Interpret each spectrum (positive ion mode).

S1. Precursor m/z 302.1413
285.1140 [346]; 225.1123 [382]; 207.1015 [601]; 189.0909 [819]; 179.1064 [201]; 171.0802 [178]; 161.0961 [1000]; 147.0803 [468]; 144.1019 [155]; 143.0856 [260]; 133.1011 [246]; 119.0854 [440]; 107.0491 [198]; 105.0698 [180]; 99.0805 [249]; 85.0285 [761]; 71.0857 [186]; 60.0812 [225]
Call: Ion formula C14H24NO4S+; adduct and structure open. Confidence 0.92. RT = 3.1 min.
Fragment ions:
- 71.0857 C5H11+
- 85.0285 C4H5O2+
- 99.0805 C6H11O+
- 105.0698 C8H9+
- 107.0491 C7H7O+
- 119.0854 C9H11+
- 133.1011 C10H13+
- 143.0856 C11H11+
- 147.0803 C10H11O+
- 161.0961 C11H13O+
- 171.0802 C12H11O+
- 179.1064 C11H15O2+
- 189.0909 C12H13O2+
- 207.1015 C12H15O3+ loss of C2H9NOS
- 225.1123 C12H17O4+ loss of C2H7NS

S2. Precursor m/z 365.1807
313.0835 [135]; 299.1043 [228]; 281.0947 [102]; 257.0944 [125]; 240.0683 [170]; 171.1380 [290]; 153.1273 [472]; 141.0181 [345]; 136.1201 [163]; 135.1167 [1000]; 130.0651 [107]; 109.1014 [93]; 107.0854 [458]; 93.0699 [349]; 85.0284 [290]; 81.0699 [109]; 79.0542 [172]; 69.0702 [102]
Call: Likely formula C16H28O9 ([M+H]+, ion C16H29O9+). Confidence 0.80. RT = 3.1 min.
Fragment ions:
- 69.0702 C5H9+
- 79.0542 C6H7+
- 81.0699 C6H9+
- 85.0284 C4H5O2+
- 93.0699 C7H9+
- 107.0854 C8H11+
- 109.1014 C8H13+
- 135.1167 C10H15+
- 141.0181 C6H5O4+
- 153.1273 C10H17O+
- 171.1380 C10H19O2+

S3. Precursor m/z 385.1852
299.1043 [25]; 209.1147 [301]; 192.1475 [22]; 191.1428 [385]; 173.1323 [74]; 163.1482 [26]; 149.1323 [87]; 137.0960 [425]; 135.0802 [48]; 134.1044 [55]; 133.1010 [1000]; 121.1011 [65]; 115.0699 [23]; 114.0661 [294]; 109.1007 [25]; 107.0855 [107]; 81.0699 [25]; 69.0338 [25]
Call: Likely formula C19H28O8 ([M+H]+, ion C19H29O8+). Class: Fatty Acyls. Confidence 0.92. RT = 3.1 min.
Fragment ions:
- 107.0855 C8H11+
- 121.1011 C9H13+
- 133.1010 C10H13+
- 135.0802 C9H11O+
- 137.0960 C9H13O+
- 149.1323 C11H17+
- 173.1323 C13H17+
- 191.1428 C13H19O+
Structure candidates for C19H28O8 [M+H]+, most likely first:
- CC1=CC(=O)CC(C)(C)C1C=CC(C)OC1OC(C(=O)O)C(O)C(O)C1O (in silico) (0.13)
- not listed (0.87)

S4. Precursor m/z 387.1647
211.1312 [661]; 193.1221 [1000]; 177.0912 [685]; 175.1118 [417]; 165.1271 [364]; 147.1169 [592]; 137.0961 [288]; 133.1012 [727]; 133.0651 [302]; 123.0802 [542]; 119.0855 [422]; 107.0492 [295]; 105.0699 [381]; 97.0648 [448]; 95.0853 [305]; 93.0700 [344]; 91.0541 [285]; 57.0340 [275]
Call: Tentative composition C18H27O9+. Confidence 0.76. RT = 3.0 min.
Fragment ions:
- 57.0340 C3H5O+
- 91.0541 C7H7+
- 93.0700 C7H9+
- 95.0853 C7H11+
- 97.0648 C6H9O+
- 105.0699 C8H9+
- 107.0492 C7H7O+
- 119.0855 C9H11+
- 123.0802 C8H11O+
- 133.0651 C9H9O+
- 133.1012 C10H13+
- 137.0961 C9H13O+
- 147.1169 C11H15+
- 165.1271 C11H17O+
- 175.1118 C12H15O+
- 177.0912 C11H13O2+
- 193.1221 C12H17O2+

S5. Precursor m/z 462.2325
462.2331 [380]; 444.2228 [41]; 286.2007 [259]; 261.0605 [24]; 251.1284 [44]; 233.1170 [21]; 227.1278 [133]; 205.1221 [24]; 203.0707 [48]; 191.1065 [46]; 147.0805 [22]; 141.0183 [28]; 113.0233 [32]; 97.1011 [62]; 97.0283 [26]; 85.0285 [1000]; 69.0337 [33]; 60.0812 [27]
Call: Ion formula C21H36NO10+; adduct and structure open. Class: Fatty Acyls. Confidence 0.99. RT = 3.0 min.
Fragment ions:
- 85.0285 C4H5O2+
- 97.1011 C7H13+
- 191.1065 C12H15O2+
- 203.0707 C12H11O3+
- 227.1278 C12H19O4+
- 251.1284 C14H19O4+
- 286.2007 C15H28NO4+
- 444.2228 C21H34NO9+ loss of H2O
- 462.2331 precursor

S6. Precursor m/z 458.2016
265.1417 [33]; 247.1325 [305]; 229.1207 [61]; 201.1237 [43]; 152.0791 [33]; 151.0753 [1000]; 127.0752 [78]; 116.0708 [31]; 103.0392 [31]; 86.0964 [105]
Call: Likely formula C21H28O10 ([M+NH4]+, ion C21H32NO10+). Class: Organooxygen compounds. Confidence 0.97. RT = 3.1 min.
Fragment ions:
- 127.0752 C7H11O2+
- 151.0753 C9H11O2+
- 247.1325 C15H19O3+
Structure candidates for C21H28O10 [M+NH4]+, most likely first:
- gamma-CEHC glucuronide, Cc1c(OC2OC(C(=O)O)C(O)C(O)C2O)cc2c(c1C)OC(C)(CCC(=O)O)CC2 (0.45)
- not listed (0.55)

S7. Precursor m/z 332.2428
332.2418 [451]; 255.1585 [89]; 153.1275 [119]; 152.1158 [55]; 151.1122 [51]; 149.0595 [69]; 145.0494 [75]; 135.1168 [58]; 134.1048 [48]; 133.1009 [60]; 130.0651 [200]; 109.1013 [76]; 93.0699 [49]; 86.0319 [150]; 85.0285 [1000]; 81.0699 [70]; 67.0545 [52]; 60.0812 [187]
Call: [M+H]+ of CAR 10:0;O, C17H33NO5 (rule-based lipid annotation). RT = 3.1 min.
Fragment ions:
- 60.0812 C3H10N+
- 67.0545 C5H7+
- 81.0699 C6H9+
- 85.0285 C4H5O2+
- 93.0699 C7H9+
- 109.1013 C8H13+
- 130.0651 C9H8N+
- 133.1009 C10H13+
- 135.1168 C10H15+
- 145.0494 C6H9O4+
- 149.0595 C9H9O2+
- 151.1122 C10H15O+
- 153.1275 C10H17O+
- 255.1585 C14H23O4+ loss of C3H11NO
- 332.2418 precursor

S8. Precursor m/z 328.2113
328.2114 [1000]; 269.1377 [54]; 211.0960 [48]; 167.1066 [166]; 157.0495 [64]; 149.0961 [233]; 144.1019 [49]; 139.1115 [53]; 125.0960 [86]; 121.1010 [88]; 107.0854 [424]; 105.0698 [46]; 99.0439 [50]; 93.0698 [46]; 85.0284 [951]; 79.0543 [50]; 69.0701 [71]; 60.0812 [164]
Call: Fragments are those of a acylcarnitine. Mass fits CAR 10:2;O, C17H29NO5, as [M+H]+. RT = 3.1 min.
Fragment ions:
- 60.0812 C3H10N+
- 69.0701 C5H9+
- 79.0543 C6H7+
- 85.0284 C4H5O2+
- 93.0698 C7H9+
- 99.0439 C5H7O2+
- 105.0698 C8H9+
- 107.0854 C8H11+
- 121.1010 C9H13+
- 125.0960 C8H13O+
- 139.1115 C9H15O+
- 144.1019 C7H14NO2+
- 149.0961 C10H13O+
- 157.0495 C7H9O4+
- 167.1066 C10H15O2+
- 211.0960 C11H15O4+
- 269.1377 C14H21O5+ loss of C3H9N
- 328.2114 precursor

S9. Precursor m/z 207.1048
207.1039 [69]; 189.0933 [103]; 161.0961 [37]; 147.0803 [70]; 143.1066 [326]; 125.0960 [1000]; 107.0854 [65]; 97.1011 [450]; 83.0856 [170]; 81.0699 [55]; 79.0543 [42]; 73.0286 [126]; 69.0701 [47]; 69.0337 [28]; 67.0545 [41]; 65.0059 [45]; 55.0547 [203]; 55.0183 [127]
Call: Ion formula C9H19O3S+; adduct and structure open. Confidence 0.97. RT = 3.2 min.
Fragment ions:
- 55.0183 C3H3O+
- 55.0547 C4H7+
- 65.0059 CH5OS+
- 67.0545 C5H7+
- 69.0701 C5H9+
- 73.0286 C3H5O2+
- 79.0543 C6H7+
- 81.0699 C6H9+
- 83.0856 C6H11+
- 97.1011 C7H13+
- 107.0854 C8H11+
- 125.0960 C8H13O+ loss of CH6O2S
- 143.1066 C8H15O2+ loss of CH4OS
- 189.0933 C9H17O2S+ loss of H2O
- 207.1039 precursor

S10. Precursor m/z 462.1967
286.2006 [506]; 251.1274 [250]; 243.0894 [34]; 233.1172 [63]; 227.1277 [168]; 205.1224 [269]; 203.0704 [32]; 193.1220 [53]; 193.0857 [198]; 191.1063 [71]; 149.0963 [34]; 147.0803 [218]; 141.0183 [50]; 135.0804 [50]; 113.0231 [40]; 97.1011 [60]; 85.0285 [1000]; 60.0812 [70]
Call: Ion formula C20H32NO11+; adduct and structure open. Confidence 0.93. RT = 3.0 min.
Fragment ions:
- 85.0285 C4H5O2+
- 97.1011 C7H13+
- 135.0804 C9H11O+
- 141.0183 C6H5O4+
- 147.0803 C10H11O+
- 191.1063 C12H15O2+
- 193.0857 C11H13O3+
- 193.1220 C12H17O2+
- 205.1224 C13H17O2+
- 227.1277 C12H19O4+
- 233.1172 C14H17O3+
- 251.1274 C14H19O4+
- 286.2006 C15H28NO4+

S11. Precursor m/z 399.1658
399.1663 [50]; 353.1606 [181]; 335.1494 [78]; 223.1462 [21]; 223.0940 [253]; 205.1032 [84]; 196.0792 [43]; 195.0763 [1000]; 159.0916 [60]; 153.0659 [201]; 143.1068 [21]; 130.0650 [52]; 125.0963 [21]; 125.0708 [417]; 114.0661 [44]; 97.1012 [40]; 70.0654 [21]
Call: Likely formula C20H22N4O5 ([M+H]+, ion C20H23N4O5+). Class: Carboxylic acids and derivatives. Confidence 1.00. RT = 3.0 min.
Fragment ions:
- 97.1012 C7H13+
- 114.0661 C4H8N3O+
- 125.0708 C6H9N2O+
- 130.0650 C9H8N+
- 153.0659 C7H9N2O2+
- 159.0916 C10H11N2+
- 195.0763 C9H11N2O3+
- 335.1494 C19H19N4O2+ loss of CH2O2 + H2O
- 353.1606 C19H21N4O3+ loss of CH2O2
- 399.1663 precursor
Structure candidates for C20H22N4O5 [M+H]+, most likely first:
- O=C(CC1NC(=O)C2CCCN2C1=O)NC(Cc1c[nH]c2ccccc12)C(=O)O (in silico) (0.21)
- not listed (0.79)

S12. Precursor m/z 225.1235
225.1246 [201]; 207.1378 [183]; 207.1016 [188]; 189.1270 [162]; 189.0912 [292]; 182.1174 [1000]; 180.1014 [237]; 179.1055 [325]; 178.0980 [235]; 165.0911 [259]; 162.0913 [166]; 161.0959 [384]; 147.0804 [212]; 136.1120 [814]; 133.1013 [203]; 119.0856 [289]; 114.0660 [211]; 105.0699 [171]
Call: Likely formula C11H16N2O3 ([M+H]+, ion C11H17N2O3+). Confidence 0.91. RT = 3.1 min.
Fragment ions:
- 105.0699 C8H9+
- 119.0856 C9H11+
- 133.1013 C10H13+ loss of CH4N2O3
- 136.1120 C9H14N+ loss of C2H3NO3
- 147.0804 C10H11O+ loss of CH6N2O2
- 162.0913 C10H12NO+ loss of CH5NO2
- 165.0911 C10H13O2+ loss of CH4N2O
- 180.1014 C10H14NO2+ loss of CH3NO
- 182.1174 C10H16NO2+ loss of HNCO
- 225.1246 precursor

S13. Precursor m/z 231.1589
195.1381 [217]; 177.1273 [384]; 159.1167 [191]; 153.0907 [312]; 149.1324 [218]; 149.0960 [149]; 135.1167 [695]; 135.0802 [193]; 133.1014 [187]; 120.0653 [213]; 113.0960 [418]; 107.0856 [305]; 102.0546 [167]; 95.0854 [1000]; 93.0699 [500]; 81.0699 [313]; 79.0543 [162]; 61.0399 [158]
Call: Likely formula C12H22O4 ([M+H]+, ion C12H23O4+). Confidence 0.96. RT = 3.0 min.
Fragment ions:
- 79.0543 C6H7+
- 81.0699 C6H9+
- 93.0699 C7H9+
- 95.0854 C7H11+
- 107.0856 C8H11+
- 113.0960 C7H13O+
- 133.1014 C10H13+ loss of C2H10O4
- 135.0802 C9H11O+ loss of C3H12O3
- 135.1167 C10H15+ loss of C2H8O4
- 149.0960 C10H13O+ loss of C2H10O3
- 149.1324 C11H17+ loss of CH6O4
- 153.0907 C9H13O2+ loss of C3H10O2
- 159.1167 C12H15+ loss of H8O4
- 177.1273 C12H17O+ loss of 3 H2O
- 195.1381 C12H19O2+ loss of 2 H2O

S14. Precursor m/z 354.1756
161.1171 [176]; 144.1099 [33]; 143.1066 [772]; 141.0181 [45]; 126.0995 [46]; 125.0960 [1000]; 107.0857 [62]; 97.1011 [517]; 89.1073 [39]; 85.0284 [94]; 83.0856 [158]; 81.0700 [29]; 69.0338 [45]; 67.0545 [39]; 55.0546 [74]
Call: Likely formula C14H24O9 ([M+NH4]+, ion C14H28NO9+). Confidence 0.99. RT = 3.0 min.
Fragment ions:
- 55.0546 C4H7+
- 69.0338 C4H5O+
- 83.0856 C6H11+
- 85.0284 C4H5O2+
- 97.1011 C7H13+
- 107.0857 C8H11+
- 125.0960 C8H13O+
- 141.0181 C6H5O4+
- 143.1066 C8H15O2+
- 161.1171 C8H17O3+

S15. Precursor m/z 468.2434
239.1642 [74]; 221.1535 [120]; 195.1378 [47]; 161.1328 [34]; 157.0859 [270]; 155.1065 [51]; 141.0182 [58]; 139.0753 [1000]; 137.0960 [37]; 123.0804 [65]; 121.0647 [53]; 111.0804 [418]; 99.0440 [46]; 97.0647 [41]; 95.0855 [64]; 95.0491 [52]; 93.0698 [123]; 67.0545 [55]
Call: Likely formula C20H34O11 ([M+NH4]+, ion C20H38NO11+). Confidence 0.99. RT = 3.0 min.
Fragment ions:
- 67.0545 C5H7+
- 93.0698 C7H9+
- 95.0491 C6H7O+
- 95.0855 C7H11+
- 97.0647 C6H9O+
- 99.0440 C5H7O2+
- 111.0804 C7H11O+
- 121.0647 C8H9O+
- 123.0804 C8H11O+
- 139.0753 C8H11O2+
- 141.0182 C6H5O4+
- 155.1065 C9H15O2+
- 157.0859 C8H13O3+
- 195.1378 C12H19O2+
- 221.1535 C14H21O2+
- 239.1642 C14H23O3+

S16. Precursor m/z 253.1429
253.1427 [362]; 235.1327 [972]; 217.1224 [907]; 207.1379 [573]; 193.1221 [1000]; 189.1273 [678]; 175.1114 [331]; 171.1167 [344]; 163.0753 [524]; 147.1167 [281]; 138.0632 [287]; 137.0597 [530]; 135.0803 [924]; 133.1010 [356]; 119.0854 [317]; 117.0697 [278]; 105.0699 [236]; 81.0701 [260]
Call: Ion formula C14H21O4+; adduct and structure open. Confidence 1.00. RT = 3.2 min.
Fragment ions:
- 81.0701 C6H9+
- 105.0699 C8H9+
- 117.0697 C9H9+
- 119.0854 C9H11+
- 133.1010 C10H13+
- 135.0803 C9H11O+
- 137.0597 C8H9O2+
- 147.1167 C11H15+
- 163.0753 C10H11O2+ loss of C4H10O2
- 171.1167 C13H15+ loss of CH6O4
- 175.1114 C12H15O+ loss of C2H6O3
- 189.1273 C13H17O+ loss of CH2O2 + H2O
- 193.1221 C12H17O2+ loss of C2H4O2
- 207.1379 C13H19O2+ loss of CH2O2
- 217.1224 C14H17O2+ loss of 2 H2O
- 235.1327 C14H19O3+ loss of H2O
- 253.1427 precursor

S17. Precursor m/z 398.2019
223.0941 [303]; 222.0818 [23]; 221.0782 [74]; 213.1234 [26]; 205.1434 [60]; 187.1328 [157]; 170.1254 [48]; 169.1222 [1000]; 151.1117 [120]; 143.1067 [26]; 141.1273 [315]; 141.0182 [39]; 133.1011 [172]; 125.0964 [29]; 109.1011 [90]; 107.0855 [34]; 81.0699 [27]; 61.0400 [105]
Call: Likely formula C16H28O10 ([M+NH4]+, ion C16H32NO10+). Confidence 0.98. RT = 2.9 min.
Fragment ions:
- 109.1011 C8H13+
- 133.1011 C10H13+
- 141.1273 C9H17O+
- 151.1117 C10H15O+
- 169.1222 C10H17O2+
- 187.1328 C10H19O3+
- 205.1434 C10H21O4+

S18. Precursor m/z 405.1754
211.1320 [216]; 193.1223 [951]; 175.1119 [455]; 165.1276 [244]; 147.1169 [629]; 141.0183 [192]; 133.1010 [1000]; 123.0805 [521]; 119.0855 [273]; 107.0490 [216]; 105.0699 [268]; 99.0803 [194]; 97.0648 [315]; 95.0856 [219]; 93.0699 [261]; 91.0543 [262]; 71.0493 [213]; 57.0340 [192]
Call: Likely formula C18H28O10 ([M+H]+, ion C18H29O10+). Confidence 0.85. RT = 3.0 min.
Fragment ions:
- 57.0340 C3H5O+
- 71.0493 C4H7O+
- 91.0543 C7H7+
- 93.0699 C7H9+
- 95.0856 C7H11+
- 97.0648 C6H9O+
- 99.0803 C6H11O+
- 105.0699 C8H9+
- 107.0490 C7H7O+
- 119.0855 C9H11+
- 123.0805 C8H11O+
- 133.1010 C10H13+
- 141.0183 C6H5O4+
- 147.1169 C11H15+
- 165.1276 C11H17O+
- 175.1119 C12H15O+
- 193.1223 C12H17O2+
- 211.1320 C12H19O3+

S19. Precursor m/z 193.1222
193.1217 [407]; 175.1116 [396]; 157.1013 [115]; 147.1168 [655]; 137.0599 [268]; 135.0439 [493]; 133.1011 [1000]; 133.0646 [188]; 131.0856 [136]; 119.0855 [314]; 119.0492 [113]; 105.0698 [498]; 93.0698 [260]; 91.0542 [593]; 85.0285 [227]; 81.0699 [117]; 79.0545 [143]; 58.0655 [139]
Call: Ion formula C12H17O2+; adduct and structure open. Confidence 1.00. RT = 3.2 min.
Fragment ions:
- 79.0545 C6H7+
- 81.0699 C6H9+
- 85.0285 C4H5O2+
- 91.0542 C7H7+
- 93.0698 C7H9+
- 105.0698 C8H9+ loss of C4H8O2
- 119.0492 C8H7O+ loss of C4H10O
- 119.0855 C9H11+ loss of C3H6O2
- 131.0856 C10H11+ loss of C2H6O2
- 133.0646 C9H9O+ loss of C3H8O
- 133.1011 C10H13+ loss of C2H4O2
- 135.0439 C8H7O2+ loss of C4H10
- 137.0599 C8H9O2+ loss of C4H8
- 147.1168 C11H15+ loss of CH2O2
- 157.1013 C12H13+ loss of 2 H2O
- 175.1116 C12H15O+ loss of H2O
- 193.1217 precursor
Structure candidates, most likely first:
- Jasmonic acid, CCC=CCC1C(=O)CCC1CC(=O)O as [M+H-H2O]+ (0.27)
- CC1(C)C2CC=C(C=CC(=O)O)C1C2 as [M+H]+ (0.08)
- not listed (0.65)

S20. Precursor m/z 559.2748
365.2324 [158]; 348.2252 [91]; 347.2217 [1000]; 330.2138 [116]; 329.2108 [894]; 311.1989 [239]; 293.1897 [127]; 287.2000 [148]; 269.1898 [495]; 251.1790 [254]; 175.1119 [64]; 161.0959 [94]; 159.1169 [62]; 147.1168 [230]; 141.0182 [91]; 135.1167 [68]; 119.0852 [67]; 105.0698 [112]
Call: Likely formula C27H42O12 ([M+H]+, ion C27H43O12+). Class: Steroids and steroid derivatives. Confidence 0.94. RT = 3.1 min.
Fragment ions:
- 105.0698 C8H9+
- 119.0852 C9H11+
- 135.1167 C10H15+
- 141.0182 C6H5O4+
- 147.1168 C11H15+
- 159.1169 C12H15+
- 161.0959 C11H13O+
- 175.1119 C12H15O+
- 251.1790 C19H23+
- 269.1898 C19H25O+
- 287.2000 C19H27O2+
- 293.1897 C21H25O+
- 329.2108 C21H29O3+
- 347.2217 C21H31O4+
- 365.2324 C21H33O5+

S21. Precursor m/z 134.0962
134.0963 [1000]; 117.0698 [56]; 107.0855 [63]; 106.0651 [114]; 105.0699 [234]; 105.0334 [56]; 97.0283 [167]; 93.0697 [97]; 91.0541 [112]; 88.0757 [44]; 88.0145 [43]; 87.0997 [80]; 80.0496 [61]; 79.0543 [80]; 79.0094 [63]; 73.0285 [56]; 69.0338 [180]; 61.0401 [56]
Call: Ion formula C9H12N+; adduct and structure open. Possibly formed in the source. Confidence 0.99. RT = 3.0 min.
Fragment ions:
- 79.0543 C6H7+ loss of C3H5N
- 80.0496 C5H6N+ loss of C4H6
- 91.0541 C7H7+ loss of C2H5N
- 93.0697 C7H9+ loss of C2H3N
- 105.0699 C8H9+ loss of CH3N
- 106.0651 C7H8N+ loss of C2H4
- 107.0855 C8H11+ loss of HCN
- 117.0698 C9H9+ loss of NH3
- 134.0963 precursor

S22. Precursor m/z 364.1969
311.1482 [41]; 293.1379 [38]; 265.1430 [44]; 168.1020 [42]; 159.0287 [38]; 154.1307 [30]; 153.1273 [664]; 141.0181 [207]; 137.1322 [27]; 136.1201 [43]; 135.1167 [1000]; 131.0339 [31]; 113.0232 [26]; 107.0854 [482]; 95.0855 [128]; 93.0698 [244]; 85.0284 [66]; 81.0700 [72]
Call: Level 3: related to the [M+NH4]+ ion of 2-(hydroxymethyl)-6-(6-hydroxy-6-methyl-3-propan-2-ylcyclohex-3-en-1-yl)oxyoxane-3,4,5-triol, CC(C)C1=CCC(C)(O)C(OC2OC(CO)C(O)C(O)C2O)C1, with +O -H2 (+13.9793 Da). So [M+NH4]+ of C16H26O8. Treat the relationship as a lead only. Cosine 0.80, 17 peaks. RT = 3.2 min.
Fragment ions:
- 81.0700 C6H9+
- 85.0284 C4H5O2+
- 93.0698 C7H9+
- 95.0855 C7H11+
- 107.0854 C8H11+
- 135.1167 C10H15+
- 141.0181 C6H5O4+
- 153.1273 C10H17O+
- 159.0287 C6H7O5+

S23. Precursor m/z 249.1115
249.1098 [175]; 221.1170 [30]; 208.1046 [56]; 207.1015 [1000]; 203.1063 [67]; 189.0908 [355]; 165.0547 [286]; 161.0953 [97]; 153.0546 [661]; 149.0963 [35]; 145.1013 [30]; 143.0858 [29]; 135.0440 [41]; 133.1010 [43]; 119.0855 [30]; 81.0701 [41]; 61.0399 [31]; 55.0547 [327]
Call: Ion formula C14H17O4+; adduct and structure open. Confidence 1.00. RT = 3.2 min.
Fragment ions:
- 55.0547 C4H7+
- 81.0701 C6H9+
- 133.1010 C10H13+
- 135.0440 C8H7O2+
- 153.0546 C8H9O3+ loss of C6H8O
- 161.0953 C11H13O+ loss of C3H4O3
- 165.0547 C9H9O3+ loss of C5H8O
- 189.0908 C12H13O2+ loss of C2H4O2
- 203.1063 C13H15O2+ loss of CH2O2
- 207.1015 C12H15O3+ loss of C2H2O
- 249.1098 precursor

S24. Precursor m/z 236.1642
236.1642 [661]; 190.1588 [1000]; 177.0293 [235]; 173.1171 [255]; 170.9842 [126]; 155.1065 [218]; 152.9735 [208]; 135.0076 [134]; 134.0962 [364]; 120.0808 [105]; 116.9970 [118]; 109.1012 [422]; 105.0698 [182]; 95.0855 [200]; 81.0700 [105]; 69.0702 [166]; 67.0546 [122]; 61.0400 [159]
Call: Likely formula C14H21NO2 ([M+H]+, ion C14H22NO2+). Confidence 0.96. RT = 2.9 min.
Fragment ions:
- 67.0546 C5H7+
- 69.0702 C5H9+
- 81.0700 C6H9+
- 95.0855 C7H11+
- 105.0698 C8H9+
- 109.1012 C8H13+
- 120.0808 C8H10N+
- 134.0962 C9H12N+
- 155.1065 C9H15O2+ loss of C5H7N
- 190.1588 C13H20N+ loss of CH2O2
- 236.1642 precursor
Structure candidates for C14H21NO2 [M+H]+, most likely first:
- 2-(pentylamino)-3-phenylpropanoic acid, CCCCCNC(Cc1ccccc1)C(=O)O (0.35)
- 2-(3-methylbutylamino)-3-phenylpropanoic acid, CC(C)CCNC(Cc1ccccc1)C(=O)O (0.17)
- not listed (0.48)

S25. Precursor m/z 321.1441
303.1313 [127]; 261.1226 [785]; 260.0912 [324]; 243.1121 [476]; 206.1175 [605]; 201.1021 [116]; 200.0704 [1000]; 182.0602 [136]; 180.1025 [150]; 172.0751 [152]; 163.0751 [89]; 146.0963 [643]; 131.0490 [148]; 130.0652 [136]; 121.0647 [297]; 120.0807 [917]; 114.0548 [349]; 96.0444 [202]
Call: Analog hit: Aspartame | COC(=O)C(Cc1ccccc1)NC(=O)C(N)CC(=O)O | [M+H]+ | delta +26.0157 | +C2H2. Ion C16H21N2O5+, neutral C16H20N2O5. Suggests C2H2 more (two carbons and a double bond). The link is tentative. RT = 3.0 min.
Fragment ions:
- 114.0548 C5H8NO2+
- 120.0807 C8H10N+
- 121.0647 C8H9O+
- 130.0652 C9H8N+
- 131.0490 C9H7O+
- 146.0963 C10H12N+
- 163.0751 C10H11O2+
- 172.0751 C11H10NO+
- 180.1025 C10H14NO2+
- 200.0704 C12H10NO2+
- 201.1021 C12H13N2O+
- 206.1175 C12H16NO2+
- 243.1121 C14H15N2O2+ loss of C2H6O3
- 260.0912 C14H14NO4+ loss of C2H7NO
- 261.1226 C14H17N2O3+ loss of C2H4O2

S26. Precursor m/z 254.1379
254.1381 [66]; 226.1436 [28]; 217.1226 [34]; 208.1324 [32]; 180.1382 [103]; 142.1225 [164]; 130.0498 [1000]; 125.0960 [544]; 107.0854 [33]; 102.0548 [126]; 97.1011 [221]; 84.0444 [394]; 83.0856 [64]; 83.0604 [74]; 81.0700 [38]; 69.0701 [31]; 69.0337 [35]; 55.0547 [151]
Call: Ion formula C13H20NO4+; adduct and structure open. Class: Carboxylic acids and derivatives. Confidence 0.99. RT = 3.2 min.
Fragment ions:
- 55.0547 C4H7+
- 83.0856 C6H11+
- 84.0444 C4H6NO+
- 97.1011 C7H13+
- 102.0548 C4H8NO2+
- 125.0960 C8H13O+
- 130.0498 C5H8NO3+
- 142.1225 C8H16NO+
- 180.1382 C11H18NO+ loss of C2H2O3
- 254.1381 precursor

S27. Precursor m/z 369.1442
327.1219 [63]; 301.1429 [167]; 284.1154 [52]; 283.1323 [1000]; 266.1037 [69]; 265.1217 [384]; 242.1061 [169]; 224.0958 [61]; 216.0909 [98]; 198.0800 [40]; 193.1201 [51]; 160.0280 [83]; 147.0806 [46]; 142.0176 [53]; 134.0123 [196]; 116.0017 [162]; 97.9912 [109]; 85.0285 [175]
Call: No confident match or formula. RT = 3.2 min

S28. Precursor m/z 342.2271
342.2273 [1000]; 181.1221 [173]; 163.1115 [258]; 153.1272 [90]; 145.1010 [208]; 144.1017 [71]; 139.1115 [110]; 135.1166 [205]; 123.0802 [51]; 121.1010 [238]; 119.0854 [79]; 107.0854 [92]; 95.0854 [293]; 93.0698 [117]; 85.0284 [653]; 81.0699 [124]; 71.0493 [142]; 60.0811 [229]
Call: Lipid: CAR 11:2;O (C18H31NO5, [M+H]+). RT = 3.1 min.
Fragment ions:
- 60.0811 C3H10N+
- 71.0493 C4H7O+
- 81.0699 C6H9+
- 85.0284 C4H5O2+
- 93.0698 C7H9+
- 95.0854 C7H11+
- 107.0854 C8H11+
- 119.0854 C9H11+
- 121.1010 C9H13+
- 123.0802 C8H11O+
- 135.1166 C10H15+
- 139.1115 C9H15O+
- 144.1017 C7H14NO2+
- 145.1010 C11H13+
- 153.1272 C10H17O+
- 163.1115 C11H15O+
- 181.1221 C11H17O2+
- 342.2273 precursor

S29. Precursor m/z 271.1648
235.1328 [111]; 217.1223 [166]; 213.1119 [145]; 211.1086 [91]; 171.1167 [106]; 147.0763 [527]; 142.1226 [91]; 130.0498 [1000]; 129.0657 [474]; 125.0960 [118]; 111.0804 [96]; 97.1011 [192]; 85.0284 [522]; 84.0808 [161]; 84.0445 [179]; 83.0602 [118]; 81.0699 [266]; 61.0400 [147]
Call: Ion formula C13H23N2O4+; adduct and structure open. Class: Carboxylic acids and derivatives. Confidence 1.00. RT = 3.0 min.
Fragment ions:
- 81.0699 C6H9+
- 83.0602 C4H7N2+
- 84.0445 C4H6NO+
- 84.0808 C5H10N+
- 85.0284 C4H5O2+
- 97.1011 C7H13+
- 111.0804 C7H11O+
- 125.0960 C8H13O+
- 129.0657 C5H9N2O2+
- 130.0498 C5H8NO3+
- 142.1226 C8H16NO+
- 147.0763 C5H11N2O3+
- 211.1086 C10H15N2O3+ loss of C3H8O
- 213.1119 C11H17O4+ loss of C2H6N2

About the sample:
Species: Homo sapiens
Instrument: Q Exactive
Study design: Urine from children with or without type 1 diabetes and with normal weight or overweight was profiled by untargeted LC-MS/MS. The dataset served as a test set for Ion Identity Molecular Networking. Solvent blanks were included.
Material: urine
Method: C18 RP-UHPLC, positive mode, Q Exactive
Study: IIN - Seed Urine Data
